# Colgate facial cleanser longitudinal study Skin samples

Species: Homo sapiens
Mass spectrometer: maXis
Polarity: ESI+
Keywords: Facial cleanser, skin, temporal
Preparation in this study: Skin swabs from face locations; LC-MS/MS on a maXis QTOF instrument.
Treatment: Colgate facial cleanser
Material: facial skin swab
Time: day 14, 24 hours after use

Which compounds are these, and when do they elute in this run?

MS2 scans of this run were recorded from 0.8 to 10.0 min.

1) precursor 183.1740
81.070:34[C6H9+] 83.081:14 85.100:99[C6H13+ loss of C6H10O] 94.960:10 95.085:100[C7H11+ loss of C5H12O] 97.100:29[C7H13+ loss of C5H10O] 99.080:16[C6H11O+ loss of C6H12] 99.106:15 109.101:89[C8H13+ loss of C4H10O] 110.105:11 121.100:11 123.115:12[C9H15+ loss of C3H8O] 165.088:9 165.166:32 166.091:8 166.171:17 183.174:68[precursor]
-> Composition C12H23O+; not identified further. Confidence 1.00. RT = 6.3 min

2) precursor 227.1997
95.086:4[C7H11+] 97.098:9 109.101:7[C8H13+] 111.078:8 115.076:8 123.117:6[C9H15+] 125.136:6 135.112:5 139.112:8[C9H15O+ loss of C5H12O] 153.131:8 157.125:9 167.181:4 171.141:5 191.179:50[C14H23+ loss of 2 H2O] 192.186:8 209.188:100[C14H25O+ loss of H2O] 210.191:8 227.200:47[precursor]
-> Composition C14H27O2+; not identified further. Possibly formed in the source. Confidence 1.00. RT = 6.5 min

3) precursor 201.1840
85.102:2[C6H13+] 87.043:1[C4H7O2+] 89.058:5 97.101:2[C7H13+] 101.059:2[C5H9O2+] 101.099:1 103.074:6[C5H11O2+ loss of C7H14] 107.086:1[C8H11+ loss of C4H14O2] 109.107:1 111.078:1 117.090:4[C6H13O2+ loss of C6H12] 121.084:1 135.109:1 139.108:1 145.123:1[C8H17O2+ loss of C4H8] 164.078:1 183.181:1 201.185:100[precursor]
-> C12H25O2+; most likely C12H24O2 as [M+H]+. No structure assigned. Class: Fatty Acyls. Confidence 0.92. RT = 6.3 min.
Candidates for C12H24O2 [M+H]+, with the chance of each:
  Ethyl decanoate, CCCCCCCCCC(=O)OCC (38%)
  Methyl undecanoate, CCCCCCCCCCC(=O)OC (9%)
  Dodecanoic acid, CCCCCCCCCCCC(=O)O (8%)
  something else (45%)

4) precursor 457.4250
85.102:3 89.058:3 95.085:12[C7H11+] 97.098:4 109.101:4[C8H13+] 123.117:4 137.133:7[C10H17+] 193.198:4 211.204:100[C14H27O+] 212.209:11 229.215:56[C14H29O2+] 230.218:7 247.224:10
-> Composition C28H57O4+; not identified further. Confidence 0.99. RT = 7.0 min

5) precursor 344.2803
81.069:7[C6H9+] 83.084:7 106.049:100[C3H8NO3+] 117.054:76[C5H9O3+] 118.057:8 143.102:6 163.071:22 181.130:10 185.134:7 207.179:6 239.246:7 242.129:6 250.228:7 281.228:8 283.267:7 341.225:6 342.266:7 344.277:24[precursor]
-> Composition C19H38NO4+; not identified further. Confidence 0.93. RT = 6.5 min

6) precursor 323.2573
99.077:8 107.044:10 109.100:13[C8H13+] 123.124:10 171.142:9 185.113:9 203.138:10 217.139:16 241.190:8 265.252:11[C18H33O+ loss of C2H2O2] 277.216:100[C18H29O2+ loss of C2H6O] 277.257:11 279.233:23[C18H31O2+ loss of C2H4O] 295.225:10[C18H31O3+ loss of C2H4] 305.247:12[C20H33O2+ loss of H2O] 307.262:8 321.142:8 321.241:18
-> Composition C20H35O3+; not identified further. Confidence 0.98. RT = 6.5 min

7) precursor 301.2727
93.071:6[C7H9+] 97.099:5 109.100:5[C8H13+] 111.119:5 123.116:6[C9H15+] 135.116:8[C10H15+] 163.152:7 177.165:5 219.213:21 220.217:6 237.221:36[C16H29O+ loss of C2H8O2] 238.223:9 271.225:20[C16H31O3+ loss of C2H6] 272.230:11 273.234:6 283.263:100[C18H35O2+ loss of H2O] 284.268:17 299.257:7
-> C18H37O3+; most likely C18H36O3 as [M+H]+. No structure assigned. Confidence 0.97. RT = 7.3 min.
Candidates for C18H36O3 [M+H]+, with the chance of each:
  ethyl 16-hydroxyhexadecanoate, CCOC(=O)CCCCCCCCCCCCCCCO (6%)
  ethyl 3-hydroxyhexadecanoate, CCCCCCCCCCCCCC(O)CC(=O)OCC (5%)
  something else (89%)

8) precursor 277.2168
93.066:3 95.085:5[C7H11+] 107.086:3[C8H11+] 109.100:5[C8H13+] 121.099:4 123.119:3 125.133:3[C9H17+] 131.084:3[C10H11+] 135.117:5[C10H15+] 137.133:4[C10H17+] 163.143:3 177.124:3 177.161:3 181.124:5 195.137:13[C12H19O2+ loss of C6H10] 241.200:3 259.204:5[C18H27O+ loss of H2O] 277.217:100[precursor]
-> Composition C18H29O2+; not identified further. Confidence 1.00. RT = 5.9 min

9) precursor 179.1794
81.065:14 95.086:45[C7H11+ loss of C6H12] 97.100:4[C7H13+ loss of C6H10] 109.102:11[C8H13+ loss of C5H10] 123.118:23[C9H15+ loss of C4H8] 161.052:9 179.179:100[precursor]
-> Composition C13H23+; not identified further. Confidence 1.00. RT = 6.6 min

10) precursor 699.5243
85.100:5[C6H13+] 89.058:11 133.086:31[C6H13O3+] 177.111:42[C8H17O4+] 197.228:5 221.138:19[C10H21O5+] 239.146:6 283.180:9 285.280:20[C18H37O2+] 329.307:17[C20H41O3+] 330.309:6 397.246:7 441.265:5[C20H41O10+] 503.308:8[C22H47O12+] 504.301:5 697.471:6 697.503:5 699.528:100[precursor]
-> C36H75O12+; most likely C36H74O12 as [M+H]+. No structure assigned. Class: Organooxygen compounds. Confidence 0.90. RT = 7.3 min.
Candidates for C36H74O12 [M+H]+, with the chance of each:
  CCCCCCCCCCCCCCOCCOCCOCCOCCOCCOCCOCCOCCOCCOCCOCCO (47%)
  something else (53%)

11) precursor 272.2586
97.098:6 101.058:3 109.100:12[C8H13+] 111.080:4[C7H11O+] 123.114:5 127.110:6 128.118:3 142.167:3 165.160:5 184.190:4 217.190:5 235.197:3 237.221:10[C16H29O+ loss of H2O + NH3] 253.219:3 254.249:10[C16H32NO+ loss of H2O] 255.230:26[C16H31O2+ loss of NH3] 256.237:5 272.257:100[precursor]
-> C16H34NO2+; most likely C16H33NO2 as [M+H]+. No structure assigned. Confidence 0.92. RT = 6.1 min.
Candidates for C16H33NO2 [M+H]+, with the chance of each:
  Myristoyl Ethanolamide, CCCCCCCCCCCCCC(=O)NCCO (34%)
  something else (66%)

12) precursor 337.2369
85.101:15[C6H13+] 121.063:18 135.117:17[C10H15+] 163.108:12 166.055:12 166.094:14 185.132:17[C14H17+] 193.126:12 193.160:15[C13H21O+] 203.152:16 247.213:12 273.182:18 291.193:100[C18H27O3+ loss of C2H6O] 292.201:14[C18H28O3+•] 319.250:13 335.217:12 335.265:12 337.234:94[precursor]
-> Composition C20H33O4+; not identified further. Confidence 0.97. RT = 6.4 min
